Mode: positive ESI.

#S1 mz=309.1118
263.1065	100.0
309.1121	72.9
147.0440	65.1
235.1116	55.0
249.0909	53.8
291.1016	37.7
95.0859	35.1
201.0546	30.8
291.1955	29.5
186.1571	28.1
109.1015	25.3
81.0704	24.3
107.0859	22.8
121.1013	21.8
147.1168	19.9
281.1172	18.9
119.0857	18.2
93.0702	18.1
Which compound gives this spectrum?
Composition C19H17O4+; not identified further. Estimated probability 0.98. Retention time: 579 s.
Annotated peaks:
  309.1121 C19H17O4+ precursor
  291.1016 C19H15O3+ (H2O lost)
  281.1172 C18H17O3+ (CO lost)
  263.1065 C18H15O2+ (CH2O2 lost)
  249.0909 C17H13O2+ (C2H4O2 lost)
  235.1116 C17H15O+ (C2H2O3 lost)
  201.0546 C12H9O3+
  147.0440 C9H7O2+
  119.0857 C9H11+
  107.0859 C8H11+
  95.0859 C7H11+
  93.0702 C7H9+
  81.0704 C6H9+

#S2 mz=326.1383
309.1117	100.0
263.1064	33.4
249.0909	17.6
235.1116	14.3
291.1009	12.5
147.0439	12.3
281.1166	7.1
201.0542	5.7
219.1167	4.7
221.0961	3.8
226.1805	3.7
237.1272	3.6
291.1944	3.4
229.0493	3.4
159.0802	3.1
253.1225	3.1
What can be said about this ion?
Composition C19H20NO4+; not identified further. Estimated probability 0.95. Retention time: 580 s.
Annotated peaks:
  309.1117 C19H17O4+ (NH3 lost)
  291.1009 C19H15O3+ (H2O + NH3 lost)
  281.1166 C18H17O3+ (CH3NO lost)
  263.1064 C18H15O2+ (CH5NO2 lost)
  249.0909 C17H13O2+ (C2H7NO2 lost)
  235.1116 C17H15O+ (C2H5NO3 lost)
  219.1167 C17H15+
  201.0542 C12H9O3+
  147.0439 C9H7O2+

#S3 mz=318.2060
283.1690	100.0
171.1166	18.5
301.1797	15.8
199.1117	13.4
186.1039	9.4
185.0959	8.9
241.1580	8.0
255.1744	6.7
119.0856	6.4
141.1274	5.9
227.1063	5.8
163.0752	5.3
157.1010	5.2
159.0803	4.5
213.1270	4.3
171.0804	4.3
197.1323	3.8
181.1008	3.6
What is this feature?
Composition C19H28NO3+; not identified further. Estimated probability 1.00. Retention time: 582 s.
Annotated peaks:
  301.1797 C19H25O3+ (NH3 lost)
  283.1690 C19H23O2+ (H2O + NH3 lost)
  255.1744 C18H23O+ (CH5NO2 lost)
  241.1580 C17H21O+ (C2H7NO2 lost)
  213.1270 C15H17O+
  199.1117 C14H15O+
  185.0959 C13H13O+
  171.1166 C13H15+
  171.0804 C12H11O+
  163.0752 C10H11O2+
  159.0803 C11H11O+
  157.1010 C12H13+
  141.1274 C9H17O+
  119.0856 C9H11+

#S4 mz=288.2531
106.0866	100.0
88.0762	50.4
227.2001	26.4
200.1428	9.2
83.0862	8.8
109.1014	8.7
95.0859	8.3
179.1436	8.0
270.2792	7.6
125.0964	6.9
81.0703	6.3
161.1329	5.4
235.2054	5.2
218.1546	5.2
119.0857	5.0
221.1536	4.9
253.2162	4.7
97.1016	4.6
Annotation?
Level 3: C16H33NO3 | [M+H]+ | Lauryl diethanolamide or isomer | OCCN(CCO)C(=O)CCCCCCCCCCC Chain, branch and double-bond positions are not determined. Belongs to Lipids and lipid-like molecules > Fatty Acyls. Retention time: 583 s.
Annotated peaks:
  227.2001 C14H27O2+ (C2H7NO lost)
  109.1014 C8H13+
  106.0866 C4H12NO2+
  97.1016 C7H13+
  95.0859 C7H11+
  88.0762 C4H10NO+
  83.0862 C6H11+
  81.0703 C6H9+

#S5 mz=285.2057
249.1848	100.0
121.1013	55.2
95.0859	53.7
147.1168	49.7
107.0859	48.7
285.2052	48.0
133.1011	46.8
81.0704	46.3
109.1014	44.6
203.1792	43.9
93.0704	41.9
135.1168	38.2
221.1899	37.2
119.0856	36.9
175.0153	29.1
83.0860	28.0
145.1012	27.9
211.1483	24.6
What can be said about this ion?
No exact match. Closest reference: 8-hydroxy-8-(3-octyloxiran-2-yl)octanoic acid, CCCCCCCCC1OC1C(O)CCCCCCC(=O)O ([M+H]+ 315.2530), shifted by -30.0470 (-C2H6). That gives C16H28O4 ([M+H]+). The scaffold is a hypothesis. Retention time: 584 s.
Annotated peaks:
  285.2052 C16H29O4+ precursor
  249.1848 C16H25O2+ (2 H2O lost)
  221.1899 C15H25O+ (CH2O2 + H2O lost)
  203.1792 C15H23+ (CH6O4 lost)
  147.1168 C11H15+
  135.1168 C10H15+
  121.1013 C9H13+
  119.0856 C9H11+
  109.1014 C8H13+
  107.0859 C8H11+
  95.0859 C7H11+
  93.0704 C7H9+
  83.0860 C6H11+
  81.0704 C6H9+

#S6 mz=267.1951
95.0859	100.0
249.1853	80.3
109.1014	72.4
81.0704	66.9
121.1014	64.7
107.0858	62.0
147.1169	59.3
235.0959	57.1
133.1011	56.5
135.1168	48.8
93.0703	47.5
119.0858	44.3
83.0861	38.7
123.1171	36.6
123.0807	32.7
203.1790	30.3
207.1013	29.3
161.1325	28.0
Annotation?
Composition C16H27O3+; not identified further. Estimated probability 1.00. Retention time: 584 s.
Annotated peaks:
  249.1853 C16H25O2+ (H2O lost)
  203.1790 C15H23+ (CH2O2 + H2O lost)
  161.1325 C12H17+
  147.1169 C11H15+
  135.1168 C10H15+
  133.1011 C10H13+
  123.1171 C9H15+
  123.0807 C8H11O+
  121.1014 C9H13+
  119.0858 C9H11+
  109.1014 C8H13+
  107.0858 C8H11+
  95.0859 C7H11+
  93.0703 C7H9+
  83.0861 C6H11+
  81.0704 C6H9+

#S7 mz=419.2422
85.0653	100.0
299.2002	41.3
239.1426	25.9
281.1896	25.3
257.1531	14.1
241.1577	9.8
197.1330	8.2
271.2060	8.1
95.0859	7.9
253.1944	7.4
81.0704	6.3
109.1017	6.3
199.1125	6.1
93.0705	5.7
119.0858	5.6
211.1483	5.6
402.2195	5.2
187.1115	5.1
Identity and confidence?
Composition C24H35O6+; not identified further. Estimated probability 1.00. Retention time: 585 s.
Annotated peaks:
  299.2002 C20H27O2+
  281.1896 C20H25O+
  271.2060 C19H27O+
  257.1531 C17H21O2+
  253.1944 C19H25+
  239.1426 C17H19O+
  211.1483 C16H19+
  199.1125 C14H15O+
  197.1330 C15H17+
  187.1115 C13H15O+
  119.0858 C9H11+
  109.1017 C8H13+
  95.0859 C7H11+
  93.0705 C7H9+
  85.0653 C5H9O+
  81.0704 C6H9+

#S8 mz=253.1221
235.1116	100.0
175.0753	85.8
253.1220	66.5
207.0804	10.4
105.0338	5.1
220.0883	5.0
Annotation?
Ion C17H17O2+, likely [M+H]+ of C17H16O2; structure open. Estimated probability 0.99. Retention time: 586 s.
Annotated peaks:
  253.1220 C17H17O2+ precursor
  235.1116 C17H15O+ (H2O lost)
  207.0804 C15H11O+ (C2H6O lost)
  175.0753 C11H11O2+ (C6H6 lost)
  105.0338 C7H5O+

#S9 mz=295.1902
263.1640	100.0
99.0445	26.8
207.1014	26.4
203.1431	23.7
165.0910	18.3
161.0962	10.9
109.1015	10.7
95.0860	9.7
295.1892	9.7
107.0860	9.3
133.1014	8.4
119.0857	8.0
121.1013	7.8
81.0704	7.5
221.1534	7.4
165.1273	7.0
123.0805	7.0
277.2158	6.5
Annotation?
Ion C17H27O4+, likely [M+H]+ of C17H26O4; structure open. Estimated probability 0.93. Retention time: 586 s.
Annotated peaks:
  295.1892 C17H27O4+ precursor
  263.1640 C16H23O3+ (CH4O lost)
  221.1534 C14H21O2+ (C3H6O2 lost)
  207.1014 C12H15O3+ (C5H12O lost)
  203.1431 C14H19O+ (C3H8O3 lost)
  165.1273 C11H17O+
  165.0910 C10H13O2+
  161.0962 C11H13O+
  133.1014 C10H13+
  123.0805 C8H11O+
  121.1013 C9H13+
  119.0857 C9H11+
  109.1015 C8H13+
  107.0860 C8H11+
  99.0445 C5H7O2+
  95.0860 C7H11+
  81.0704 C6H9+

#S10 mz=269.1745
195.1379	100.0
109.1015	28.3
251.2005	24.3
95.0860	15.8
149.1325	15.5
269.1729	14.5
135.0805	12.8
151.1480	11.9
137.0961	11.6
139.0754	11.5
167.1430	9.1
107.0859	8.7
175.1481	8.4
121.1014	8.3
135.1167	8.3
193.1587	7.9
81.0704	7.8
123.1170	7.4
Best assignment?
Composition C15H25O4+; not identified further. Estimated probability 0.99. Retention time: 587 s.
Annotated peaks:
  269.1729 C15H25O4+ precursor
  195.1379 C12H19O2+ (C3H6O2 lost)
  193.1587 C13H21O+ (C2H4O3 lost)
  175.1481 C13H19+ (C2H6O4 lost)
  167.1430 C11H19O+
  151.1480 C11H19+
  149.1325 C11H17+
  139.0754 C8H11O2+
  137.0961 C9H13O+
  135.1167 C10H15+
  135.0805 C9H11O+
  123.1170 C9H15+
  121.1014 C9H13+
  109.1015 C8H13+
  107.0859 C8H11+
  95.0860 C7H11+
  81.0704 C6H9+

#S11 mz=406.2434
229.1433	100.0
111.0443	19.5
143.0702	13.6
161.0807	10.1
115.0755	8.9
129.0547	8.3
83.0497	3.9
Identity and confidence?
Ion C19H36NO8+, likely [M+NH4]+ of C19H32O8; structure open. Estimated probability 0.99. Retention time: 589 s.
Annotated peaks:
  229.1433 C12H21O4+
  161.0807 C7H13O4+
  143.0702 C7H11O3+
  129.0547 C6H9O3+
  115.0755 C6H11O2+
  111.0443 C6H7O2+
Candidates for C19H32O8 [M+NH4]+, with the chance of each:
  COC(=O)CCCCC(=O)OCC(C)(C)COC(=O)CCCCC(=O)OC (in silico) 0.12
  other 0.88

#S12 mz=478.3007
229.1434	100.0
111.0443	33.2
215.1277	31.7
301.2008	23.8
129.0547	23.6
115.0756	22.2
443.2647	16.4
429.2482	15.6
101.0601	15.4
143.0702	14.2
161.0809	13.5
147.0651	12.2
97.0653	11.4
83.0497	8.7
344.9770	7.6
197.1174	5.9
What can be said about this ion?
Ion C23H44NO9+, likely [M+NH4]+ of C23H40O9; structure open. Estimated probability 0.98. Retention time: 590 s.
Annotated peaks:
  443.2647 C23H39O8+ (H2O + NH3 lost)
  429.2482 C22H37O8+ (CH7NO lost)
  301.2008 C16H29O5+
  229.1434 C12H21O4+
  215.1277 C11H19O4+
  197.1174 C11H17O3+
  161.0809 C7H13O4+
  147.0651 C6H11O4+
  143.0702 C7H11O3+
  129.0547 C6H9O3+
  115.0756 C6H11O2+
  111.0443 C6H7O2+
  101.0601 C5H9O2+
  97.0653 C6H9O+
  83.0497 C5H7O+

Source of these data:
Source given for the study: environmental samples
Instrument: Q Exactive
Study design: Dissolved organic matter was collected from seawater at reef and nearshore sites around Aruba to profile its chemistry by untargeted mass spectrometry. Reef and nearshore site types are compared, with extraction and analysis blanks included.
Material: seawater dissolved organic matter
Setting: nearshore
Extract: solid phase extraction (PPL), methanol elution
Method: C18 reverse phase, Q Exactive
Depth (m): 10
Dataset: DOM samples from Aruba 2019
